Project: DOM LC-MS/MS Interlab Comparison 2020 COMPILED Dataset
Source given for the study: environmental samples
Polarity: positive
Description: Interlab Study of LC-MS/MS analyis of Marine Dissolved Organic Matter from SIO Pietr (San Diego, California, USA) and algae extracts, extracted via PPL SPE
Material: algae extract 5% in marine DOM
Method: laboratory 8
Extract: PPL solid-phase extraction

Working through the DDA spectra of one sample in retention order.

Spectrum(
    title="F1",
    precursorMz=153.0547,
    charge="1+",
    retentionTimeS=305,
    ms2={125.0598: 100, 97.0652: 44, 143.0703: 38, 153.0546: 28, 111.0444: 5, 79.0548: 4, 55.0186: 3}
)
Ion formula C8H9O3+; adduct and structure open. Confidence 1.00.
Annotated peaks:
153.0546 C8H9O3+ precursor
125.0598 C7H9O2+ (loss of CO)
111.0444 C6H7O2+ (loss of C2H2O)
97.0652 C6H9O+ (loss of C2O2)
79.0548 C6H7+ (loss of C2H2O3)

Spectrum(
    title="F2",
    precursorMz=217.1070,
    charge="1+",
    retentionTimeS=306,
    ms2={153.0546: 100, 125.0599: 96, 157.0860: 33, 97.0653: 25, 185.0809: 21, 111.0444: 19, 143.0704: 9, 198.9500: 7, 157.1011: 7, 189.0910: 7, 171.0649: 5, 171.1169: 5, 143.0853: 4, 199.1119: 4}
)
Ion C10H17O5+, likely [M+H]+ of C10H16O5; structure open. Confidence 0.97.
Annotated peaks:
185.0809 C9H13O4+ (loss of CH4O)
171.0649 C8H11O4+ (loss of C2H6O)
157.0860 C8H13O3+ (loss of C2H4O2)
153.0546 C8H9O3+ (loss of C2H8O2)
143.0704 C7H11O3+ (loss of C3H6O2)
125.0599 C7H9O2+ (loss of C3H8O3)
111.0444 C6H7O2+ (loss of C4H10O3)
97.0653 C6H9O+ (loss of C4H8O4)
Structure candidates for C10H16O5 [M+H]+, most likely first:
dimethyl 4-oxooctanedioate, COC(=O)CCCC(=O)CCC(=O)OC: 0.06
dimethyl 3-acetylhexanedioate, COC(=O)CCC(CC(=O)OC)C(C)=O: 0.04
not listed: 0.90

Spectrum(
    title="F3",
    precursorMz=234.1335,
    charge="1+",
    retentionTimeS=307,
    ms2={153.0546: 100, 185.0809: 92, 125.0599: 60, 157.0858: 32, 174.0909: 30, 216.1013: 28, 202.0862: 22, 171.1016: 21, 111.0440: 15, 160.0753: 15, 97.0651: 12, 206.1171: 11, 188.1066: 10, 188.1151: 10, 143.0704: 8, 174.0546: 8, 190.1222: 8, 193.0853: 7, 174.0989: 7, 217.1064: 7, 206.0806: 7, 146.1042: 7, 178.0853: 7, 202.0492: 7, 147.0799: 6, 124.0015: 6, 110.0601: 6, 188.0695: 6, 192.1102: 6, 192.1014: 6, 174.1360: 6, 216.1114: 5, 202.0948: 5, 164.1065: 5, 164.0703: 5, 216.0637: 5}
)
Ion C10H20NO5+, likely [M+NH4]+ of C10H16O5; structure open. Confidence 0.92.
Annotated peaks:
185.0809 C9H13O4+ (loss of CH7NO)
171.1016 C9H15O3+ (loss of CH5NO2)
164.0703 C9H10NO2+ (loss of CH10O3)
157.0858 C8H13O3+ (loss of C2H7NO2)
153.0546 C8H9O3+ (loss of C2H11NO2)
143.0704 C7H11O3+ (loss of C3H9NO2)
125.0599 C7H9O2+ (loss of C3H11NO3)
111.0440 C6H7O2+ (loss of C4H13NO3)
97.0651 C6H9O+ (loss of C4H11NO4)
Structure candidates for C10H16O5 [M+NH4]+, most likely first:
dimethyl 3-acetylhexanedioate, COC(=O)CCC(CC(=O)OC)C(C)=O: 0.07
dimethyl 4-oxooctanedioate, COC(=O)CCCC(=O)CCC(=O)OC: 0.04
not listed: 0.89

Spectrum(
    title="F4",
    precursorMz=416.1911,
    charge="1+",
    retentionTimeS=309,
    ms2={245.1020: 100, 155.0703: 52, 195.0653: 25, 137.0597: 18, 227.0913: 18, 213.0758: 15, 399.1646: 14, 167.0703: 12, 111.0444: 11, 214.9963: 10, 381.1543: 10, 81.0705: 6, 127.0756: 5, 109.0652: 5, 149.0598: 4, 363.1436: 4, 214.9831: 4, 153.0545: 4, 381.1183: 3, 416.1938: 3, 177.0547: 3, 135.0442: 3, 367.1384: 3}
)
Ion C19H30NO9+, likely [M+NH4]+ of C19H26O9; structure open. Confidence 0.99.
Annotated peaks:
416.1938 C19H30NO9+ precursor
399.1646 C19H27O9+ (loss of NH3)
381.1543 C19H25O8+ (loss of H2O + NH3)
363.1436 C19H23O7+ (loss of 2 H2O + NH3)
245.1020 C11H17O6+ (loss of C8H13NO3)
227.0913 C11H15O5+ (loss of C8H15NO4)
213.0758 C10H13O5+
195.0653 C10H11O4+
167.0703 C9H11O3+
155.0703 C8H11O3+
149.0598 C9H9O2+
137.0597 C8H9O2+
127.0756 C7H11O2+
111.0444 C6H7O2+
109.0652 C7H9O+
81.0705 C6H9+

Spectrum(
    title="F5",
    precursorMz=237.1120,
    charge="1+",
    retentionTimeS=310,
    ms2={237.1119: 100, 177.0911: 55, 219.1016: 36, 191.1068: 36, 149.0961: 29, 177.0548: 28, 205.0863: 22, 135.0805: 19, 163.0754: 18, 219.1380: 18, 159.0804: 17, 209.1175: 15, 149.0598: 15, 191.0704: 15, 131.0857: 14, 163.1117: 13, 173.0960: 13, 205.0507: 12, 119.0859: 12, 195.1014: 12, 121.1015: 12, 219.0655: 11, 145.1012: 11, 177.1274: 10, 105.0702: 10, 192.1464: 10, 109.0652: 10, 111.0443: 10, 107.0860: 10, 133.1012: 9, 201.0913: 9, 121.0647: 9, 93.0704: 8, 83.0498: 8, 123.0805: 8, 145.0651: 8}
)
Ion formula C13H17O4+; adduct and structure open. Confidence 0.99.
Annotated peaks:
237.1119 C13H17O4+ precursor
219.1016 C13H15O3+ (loss of H2O)
209.1175 C12H17O3+ (loss of CO)
205.0863 C12H13O3+ (loss of CH4O)
201.0913 C13H13O2+ (loss of 2 H2O)
195.1014 C11H15O3+ (loss of C2H2O)
191.1068 C12H15O2+ (loss of CH2O2)
191.0704 C11H11O3+ (loss of C2H6O)
177.0911 C11H13O2+ (loss of C2H4O2)
177.0548 C10H9O3+ (loss of C3H8O)
173.0960 C12H13O+ (loss of CH2O2 + H2O)
163.1117 C11H15O+ (loss of C2H2O3)
163.0754 C10H11O2+ (loss of C3H6O2)
159.0804 C11H11O+ (loss of C2H6O3)
149.0961 C10H13O+ (loss of C3H4O3)
149.0598 C9H9O2+ (loss of C4H8O2)
145.1012 C11H13+ (loss of C2H4O4)
145.0651 C10H9O+ (loss of C3H8O3)
135.0805 C9H11O+ (loss of C4H6O3)
133.1012 C10H13+ (loss of C3H4O4)
131.0857 C10H11+ (loss of C3H6O4)
123.0805 C8H11O+ (loss of C5H6O3)
121.1015 C9H13+ (loss of C4H4O4)
121.0647 C8H9O+ (loss of C5H8O3)
119.0859 C9H11+ (loss of C4H6O4)
111.0443 C6H7O2+ (loss of C7H10O2)
109.0652 C7H9O+ (loss of C6H8O3)
107.0860 C8H11+ (loss of C5H6O4)
105.0702 C8H9+ (loss of C5H8O4)
93.0704 C7H9+ (loss of C6H8O4)
83.0498 C5H7O+ (loss of C8H10O3)

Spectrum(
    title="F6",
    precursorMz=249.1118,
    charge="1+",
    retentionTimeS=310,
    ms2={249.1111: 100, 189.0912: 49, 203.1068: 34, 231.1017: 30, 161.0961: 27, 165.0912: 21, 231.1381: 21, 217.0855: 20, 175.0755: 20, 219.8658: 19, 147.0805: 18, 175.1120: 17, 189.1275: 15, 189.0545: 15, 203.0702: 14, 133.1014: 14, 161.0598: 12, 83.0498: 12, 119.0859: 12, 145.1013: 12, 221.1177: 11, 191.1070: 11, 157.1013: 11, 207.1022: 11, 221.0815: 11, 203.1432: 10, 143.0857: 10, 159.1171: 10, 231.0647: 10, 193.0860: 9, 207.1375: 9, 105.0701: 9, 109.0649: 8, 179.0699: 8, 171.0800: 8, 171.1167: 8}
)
No confident match or formula.

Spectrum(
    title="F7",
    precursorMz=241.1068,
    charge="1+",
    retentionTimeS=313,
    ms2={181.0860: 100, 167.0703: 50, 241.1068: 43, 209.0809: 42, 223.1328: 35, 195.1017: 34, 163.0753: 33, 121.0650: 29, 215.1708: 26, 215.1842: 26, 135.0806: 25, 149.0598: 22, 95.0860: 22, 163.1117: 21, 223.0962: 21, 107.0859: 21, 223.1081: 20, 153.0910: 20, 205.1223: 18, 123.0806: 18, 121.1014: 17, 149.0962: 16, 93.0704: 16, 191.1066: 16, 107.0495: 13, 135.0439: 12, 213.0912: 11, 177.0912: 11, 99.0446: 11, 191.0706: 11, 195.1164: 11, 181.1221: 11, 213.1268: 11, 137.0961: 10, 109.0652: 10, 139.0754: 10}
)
Ion C12H17O5+, likely [M+H]+ of C12H16O5; structure open. Confidence 0.85.
Annotated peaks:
241.1068 C12H17O5+ precursor
223.0962 C12H15O4+ (loss of H2O)
209.0809 C11H13O4+ (loss of CH4O)
195.1017 C11H15O3+ (loss of CH2O2)
191.0706 C11H11O3+ (loss of CH6O2)
181.0860 C10H13O3+ (loss of C2H4O2)
177.0912 C11H13O2+ (loss of CH2O2 + H2O)
167.0703 C9H11O3+ (loss of C3H6O2)
163.1117 C11H15O+ (loss of CH2O4)
163.0753 C10H11O2+ (loss of C2H6O3)
153.0910 C9H13O2+ (loss of C3H4O3)
149.0962 C10H13O+ (loss of C2H4O4)
149.0598 C9H9O2+ (loss of C3H8O3)
139.0754 C8H11O2+ (loss of C4H6O3)
137.0961 C9H13O+ (loss of C3H4O4)
135.0806 C9H11O+ (loss of C3H6O4)
135.0439 C8H7O2+ (loss of C4H10O3)
123.0806 C8H11O+ (loss of C4H6O4)
121.1014 C9H13+ (loss of C3H4O5)
121.0650 C8H9O+ (loss of C4H8O4)
109.0652 C7H9O+ (loss of C5H8O4)
107.0859 C8H11+ (loss of C4H6O5)
107.0495 C7H7O+ (loss of C5H10O4)
99.0446 C5H7O2+ (loss of C7H10O3)
95.0860 C7H11+ (loss of C5H6O5)
93.0704 C7H9+ (loss of C5H8O5)

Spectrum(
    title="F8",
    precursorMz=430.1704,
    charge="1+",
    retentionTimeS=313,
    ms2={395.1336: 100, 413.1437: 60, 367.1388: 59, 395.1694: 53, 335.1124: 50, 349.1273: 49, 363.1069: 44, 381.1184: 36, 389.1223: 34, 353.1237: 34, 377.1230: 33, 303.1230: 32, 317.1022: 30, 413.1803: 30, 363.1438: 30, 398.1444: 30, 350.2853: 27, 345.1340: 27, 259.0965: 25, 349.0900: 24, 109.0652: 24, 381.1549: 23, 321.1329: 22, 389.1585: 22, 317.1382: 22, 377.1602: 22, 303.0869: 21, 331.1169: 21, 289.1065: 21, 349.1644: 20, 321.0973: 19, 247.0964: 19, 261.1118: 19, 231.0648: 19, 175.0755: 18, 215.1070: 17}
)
Ion formula C19H28NO10+; adduct and structure open. Confidence 0.99.
Annotated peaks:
413.1437 C19H25O10+ (loss of NH3)
398.1444 C18H24NO9+ (loss of CH4O)
395.1336 C19H23O9+ (loss of H2O + NH3)
381.1184 C18H21O9+ (loss of CH7NO)
377.1230 C19H21O8+ (loss of 2 H2O + NH3)
367.1388 C18H23O8+ (loss of CH5NO2)
353.1237 C17H21O8+ (loss of C2H7NO2)
335.1124 C17H19O7+ (loss of C2H9NO3)
321.1329 C17H21O6+ (loss of C2H7NO4)
321.0973 C16H17O7+ (loss of C3H11NO3)
317.1382 C18H21O5+ (loss of CH7NO5)
317.1022 C17H17O6+ (loss of C2H11NO4)
303.1230 C17H19O5+ (loss of C2H9NO5)
303.0869 C16H15O6+ (loss of C3H13NO4)
261.1118 C15H17O4+ (loss of C4H11NO6)
247.0964 C14H15O4+ (loss of C5H13NO6)
231.0648 C13H11O4+ (loss of C6H17NO6)
215.1070 C14H15O2+
175.0755 C11H11O2+
109.0652 C7H9O+

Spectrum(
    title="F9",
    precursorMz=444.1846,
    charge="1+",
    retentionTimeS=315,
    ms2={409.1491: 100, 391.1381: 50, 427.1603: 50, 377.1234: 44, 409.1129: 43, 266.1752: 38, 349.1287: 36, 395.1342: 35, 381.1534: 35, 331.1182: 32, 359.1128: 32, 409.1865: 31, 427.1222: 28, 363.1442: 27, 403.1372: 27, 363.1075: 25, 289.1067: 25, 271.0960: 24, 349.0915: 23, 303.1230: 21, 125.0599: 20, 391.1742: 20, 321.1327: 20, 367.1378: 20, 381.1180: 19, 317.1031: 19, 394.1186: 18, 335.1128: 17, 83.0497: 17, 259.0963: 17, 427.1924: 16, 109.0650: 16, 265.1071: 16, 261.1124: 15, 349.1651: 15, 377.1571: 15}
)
Ion formula C20H30NO10+; adduct and structure open. Confidence 0.99.
Annotated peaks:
427.1603 C20H27O10+ (loss of NH3)
409.1491 C20H25O9+ (loss of H2O + NH3)
395.1342 C19H23O9+ (loss of CH7NO)
381.1180 C18H21O9+ (loss of C2H9NO)
377.1234 C19H21O8+ (loss of CH9NO2)
363.1442 C19H23O7+ (loss of CH7NO3)
363.1075 C18H19O8+ (loss of C2H11NO2)
359.1128 C19H19O7+ (loss of CH11NO3)
349.1651 C19H25O6+ (loss of CH5NO4)
349.1287 C18H21O7+ (loss of C2H9NO3)
349.0915 C17H17O8+ (loss of C3H13NO2)
335.1128 C17H19O7+ (loss of C3H11NO3)
331.1182 C18H19O6+ (loss of C2H11NO4)
317.1031 C17H17O6+ (loss of C3H13NO4)
303.1230 C17H19O5+ (loss of C3H11NO5)
266.1752 C15H24NO3+ (loss of C5H6O7)
265.1071 C14H17O5+ (loss of C6H13NO5)
261.1124 C15H17O4+ (loss of C5H13NO6)
125.0599 C7H9O2+
109.0650 C7H9O+
83.0497 C5H7O+

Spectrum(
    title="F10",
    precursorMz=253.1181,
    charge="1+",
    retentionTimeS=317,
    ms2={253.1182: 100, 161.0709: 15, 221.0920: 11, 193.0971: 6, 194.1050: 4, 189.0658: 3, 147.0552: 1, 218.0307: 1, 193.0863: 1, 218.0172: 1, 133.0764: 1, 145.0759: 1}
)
Ion C12H17N2O4+, likely [M+H]+ of C12H16N2O4; structure open. Confidence 0.97.
Annotated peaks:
253.1182 C12H17N2O4+ precursor
221.0920 C11H13N2O3+ (loss of CH4O)
194.1050 C10H14N2O2+•
193.0971 C10H13N2O2+ (loss of C2H4O2)
193.0863 C11H13O3+ (loss of CH4N2O)
189.0658 C10H9N2O2+ (loss of C2H8O2)
161.0709 C9H9N2O+ (loss of C3H8O3)
147.0552 C8H7N2O+ (loss of C4H10O3)
133.0764 C8H9N2+ (loss of C4H8O4)

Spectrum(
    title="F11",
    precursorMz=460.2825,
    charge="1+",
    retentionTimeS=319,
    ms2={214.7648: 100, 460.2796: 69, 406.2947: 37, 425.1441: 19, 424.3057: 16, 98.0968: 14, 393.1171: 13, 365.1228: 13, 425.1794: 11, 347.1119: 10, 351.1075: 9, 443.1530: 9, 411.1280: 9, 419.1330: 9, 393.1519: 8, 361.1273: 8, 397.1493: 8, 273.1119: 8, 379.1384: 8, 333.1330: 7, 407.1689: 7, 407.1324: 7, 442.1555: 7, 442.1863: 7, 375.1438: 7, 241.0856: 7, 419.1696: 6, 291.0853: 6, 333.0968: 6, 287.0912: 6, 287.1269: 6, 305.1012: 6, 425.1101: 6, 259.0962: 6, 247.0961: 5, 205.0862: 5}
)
No annotation.

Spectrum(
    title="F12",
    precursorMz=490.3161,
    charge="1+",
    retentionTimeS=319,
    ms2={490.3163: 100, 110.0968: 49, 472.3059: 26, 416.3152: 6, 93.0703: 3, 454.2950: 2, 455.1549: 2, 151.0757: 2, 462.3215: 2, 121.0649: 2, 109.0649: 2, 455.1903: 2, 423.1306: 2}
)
Ion formula C28H44NO6+; adduct and structure open. Confidence 1.00.
Annotated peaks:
490.3163 C28H44NO6+ precursor
472.3059 C28H42NO5+ (loss of H2O)
454.2950 C28H40NO4+ (loss of 2 H2O)
110.0968 C7H12N+
93.0703 C7H9+

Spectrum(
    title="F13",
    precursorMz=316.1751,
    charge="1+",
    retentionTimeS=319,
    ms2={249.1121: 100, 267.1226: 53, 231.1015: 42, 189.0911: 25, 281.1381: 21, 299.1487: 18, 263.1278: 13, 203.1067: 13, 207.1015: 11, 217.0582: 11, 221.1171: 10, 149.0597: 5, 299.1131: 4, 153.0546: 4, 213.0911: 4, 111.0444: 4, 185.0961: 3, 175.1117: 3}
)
Ion C15H26NO6+, likely [M+NH4]+ of C15H22O6; structure open. Confidence 0.99.
Annotated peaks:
299.1487 C15H23O6+ (loss of NH3)
281.1381 C15H21O5+ (loss of H2O + NH3)
267.1226 C14H19O5+ (loss of CH7NO)
263.1278 C15H19O4+ (loss of 2 H2O + NH3)
249.1121 C14H17O4+ (loss of CH9NO2)
231.1015 C14H15O3+ (loss of CH11NO3)
221.1171 C13H17O3+ (loss of C2H9NO3)
217.0582 C8H11NO6+•
207.1015 C12H15O3+ (loss of C3H11NO3)
203.1067 C13H15O2+ (loss of C2H11NO4)
189.0911 C12H13O2+ (loss of C3H13NO4)
149.0597 C9H9O2+ (loss of C6H17NO4)

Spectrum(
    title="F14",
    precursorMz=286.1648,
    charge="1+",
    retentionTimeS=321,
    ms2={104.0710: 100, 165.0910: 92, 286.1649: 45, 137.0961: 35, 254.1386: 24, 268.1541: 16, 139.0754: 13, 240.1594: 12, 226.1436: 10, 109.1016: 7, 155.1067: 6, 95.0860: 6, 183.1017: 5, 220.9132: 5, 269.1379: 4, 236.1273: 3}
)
Ion formula C14H24NO5+; adduct and structure open. Confidence 0.99.
Annotated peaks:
286.1649 C14H24NO5+ precursor
268.1541 C14H22NO4+ (loss of H2O)
254.1386 C13H20NO4+ (loss of CH4O)
240.1594 C13H22NO3+ (loss of CH2O2)
226.1436 C12H20NO3+ (loss of C2H4O2)
183.1017 C10H15O3+ (loss of C4H9NO2)
165.0910 C10H13O2+ (loss of C4H11NO3)
155.1067 C9H15O2+ (loss of C5H9NO3)
139.0754 C8H11O2+ (loss of C6H13NO3)
137.0961 C9H13O+ (loss of C5H11NO4)
109.1016 C8H13+ (loss of C6H11NO5)
104.0710 C4H10NO2+ (loss of C10H14O3)
95.0860 C7H11+ (loss of C7H13NO5)

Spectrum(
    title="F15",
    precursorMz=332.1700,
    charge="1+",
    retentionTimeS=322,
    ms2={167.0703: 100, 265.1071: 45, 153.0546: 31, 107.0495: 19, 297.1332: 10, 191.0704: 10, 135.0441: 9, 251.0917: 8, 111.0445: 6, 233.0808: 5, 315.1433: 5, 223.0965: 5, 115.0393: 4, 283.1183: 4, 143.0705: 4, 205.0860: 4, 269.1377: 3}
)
Ion C15H26NO7+, likely [M+NH4]+ of C15H22O7; structure open. Confidence 0.99.
Annotated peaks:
297.1332 C15H21O6+ (loss of H2O + NH3)
265.1071 C14H17O5+ (loss of CH9NO2)
251.0917 C13H15O5+ (loss of C2H11NO2)
233.0808 C13H13O4+ (loss of C2H13NO3)
223.0965 C12H15O4+ (loss of C3H11NO3)
167.0703 C9H11O3+ (loss of C6H15NO4)
153.0546 C8H9O3+ (loss of C7H17NO4)
135.0441 C8H7O2+ (loss of C7H19NO5)
111.0445 C6H7O2+
107.0495 C7H7O+

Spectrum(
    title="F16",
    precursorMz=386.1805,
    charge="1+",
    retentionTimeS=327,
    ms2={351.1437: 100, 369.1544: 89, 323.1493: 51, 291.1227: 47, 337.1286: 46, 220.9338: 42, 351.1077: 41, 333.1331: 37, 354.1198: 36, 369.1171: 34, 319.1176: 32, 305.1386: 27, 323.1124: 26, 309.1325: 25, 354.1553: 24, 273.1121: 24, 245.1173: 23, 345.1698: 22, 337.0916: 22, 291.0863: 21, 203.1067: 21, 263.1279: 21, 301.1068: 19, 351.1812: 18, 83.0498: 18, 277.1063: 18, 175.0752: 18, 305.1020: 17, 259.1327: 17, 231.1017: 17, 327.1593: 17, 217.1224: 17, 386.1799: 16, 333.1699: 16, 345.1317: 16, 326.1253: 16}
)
Ion formula C18H28NO8+; adduct and structure open. Confidence 1.00.
Annotated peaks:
386.1799 C18H28NO8+ precursor
369.1544 C18H25O8+ (loss of NH3)
354.1553 C17H24NO7+ (loss of CH4O)
351.1437 C18H23O7+ (loss of H2O + NH3)
337.1286 C17H21O7+ (loss of CH7NO)
333.1331 C18H21O6+ (loss of 2 H2O + NH3)
326.1253 C15H20NO7+ (loss of C3H8O)
323.1493 C17H23O6+ (loss of CH5NO2)
323.1124 C16H19O7+ (loss of C2H9NO)
319.1176 C17H19O6+ (loss of CH9NO2)
305.1386 C17H21O5+ (loss of CH7NO3)
305.1020 C16H17O6+ (loss of C2H11NO2)
301.1068 C17H17O5+ (loss of CH11NO3)
291.1227 C16H19O5+ (loss of C2H9NO3)
291.0863 C15H15O6+ (loss of C3H13NO2)
273.1121 C16H17O4+ (loss of C2H11NO4)
263.1279 C15H19O4+ (loss of C3H9NO4)
259.1327 C16H19O3+ (loss of C2H9NO5)
245.1173 C15H17O3+ (loss of C3H11NO5)
217.1224 C14H17O2+ (loss of C4H11NO6)
203.1067 C13H15O2+ (loss of C5H13NO6)
175.0752 C11H11O2+
83.0498 C5H7O+

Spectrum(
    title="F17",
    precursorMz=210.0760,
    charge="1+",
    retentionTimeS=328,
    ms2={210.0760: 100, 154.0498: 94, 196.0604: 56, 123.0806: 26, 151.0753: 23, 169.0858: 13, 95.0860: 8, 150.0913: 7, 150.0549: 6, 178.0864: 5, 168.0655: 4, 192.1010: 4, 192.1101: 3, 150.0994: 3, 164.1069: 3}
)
Ion formula C10H12NO4+; adduct and structure open. Confidence 1.00.
Annotated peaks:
210.0760 C10H12NO4+ precursor
196.0604 C9H10NO4+ (loss of CH2)
168.0655 C8H10NO3+ (loss of C2H2O)
154.0498 C7H8NO3+ (loss of C3H4O)
151.0753 C9H11O2+ (loss of CHNO2)
150.0549 C8H8NO2+ (loss of C2H4O2)
123.0806 C8H11O+ (loss of C2HNO3)
95.0860 C7H11+ (loss of C3HNO4)

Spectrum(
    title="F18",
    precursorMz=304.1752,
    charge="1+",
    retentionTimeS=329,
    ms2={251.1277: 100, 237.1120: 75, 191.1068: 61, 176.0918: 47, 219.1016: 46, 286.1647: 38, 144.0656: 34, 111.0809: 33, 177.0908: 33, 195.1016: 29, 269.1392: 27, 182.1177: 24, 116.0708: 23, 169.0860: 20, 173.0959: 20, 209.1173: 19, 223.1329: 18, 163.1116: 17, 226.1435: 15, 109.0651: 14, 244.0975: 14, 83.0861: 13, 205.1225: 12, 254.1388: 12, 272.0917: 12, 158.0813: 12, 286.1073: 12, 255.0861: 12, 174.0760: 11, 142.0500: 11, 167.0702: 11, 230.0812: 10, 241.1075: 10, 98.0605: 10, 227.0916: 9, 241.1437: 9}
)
Ion formula C14H26NO6+; adduct and structure open. Confidence 1.00.
Annotated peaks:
286.1647 C14H24NO5+ (loss of H2O)
269.1392 C14H21O5+ (loss of H2O + NH3)
254.1388 C13H20NO4+ (loss of CH6O2)
251.1277 C14H19O4+ (loss of 2 H2O + NH3)
241.1437 C13H21O4+ (loss of CH5NO2)
241.1075 C12H17O5+ (loss of C2H9NO)
237.1120 C13H17O4+ (loss of CH9NO2)
227.0916 C11H15O5+ (loss of C3H11NO)
226.1435 C12H20NO3+ (loss of C2H6O3)
223.1329 C13H19O3+ (loss of CH7NO3)
219.1016 C13H15O3+ (loss of CH11NO3)
209.1173 C12H17O3+ (loss of C2H9NO3)
205.1225 C13H17O2+ (loss of CH9NO4)
195.1016 C11H15O3+ (loss of C3H11NO3)
191.1068 C12H15O2+ (loss of C2H11NO4)
182.1177 C10H16NO2+ (loss of C4H10O4)
177.0908 C11H13O2+ (loss of C3H13NO4)
176.0918 C7H14NO4+ (loss of C7H12O2)
174.0760 C7H12NO4+ (loss of C7H14O2)
173.0959 C12H13O+ (loss of C2H13NO5)
169.0860 C9H13O3+ (loss of C5H13NO3)
167.0702 C9H11O3+ (loss of C5H15NO3)
163.1116 C11H15O+ (loss of C3H11NO5)
158.0813 C7H12NO3+ (loss of C7H14O3)
111.0809 C7H11O+ (loss of C7H15NO5)
109.0651 C7H9O+ (loss of C7H17NO5)
83.0861 C6H11+
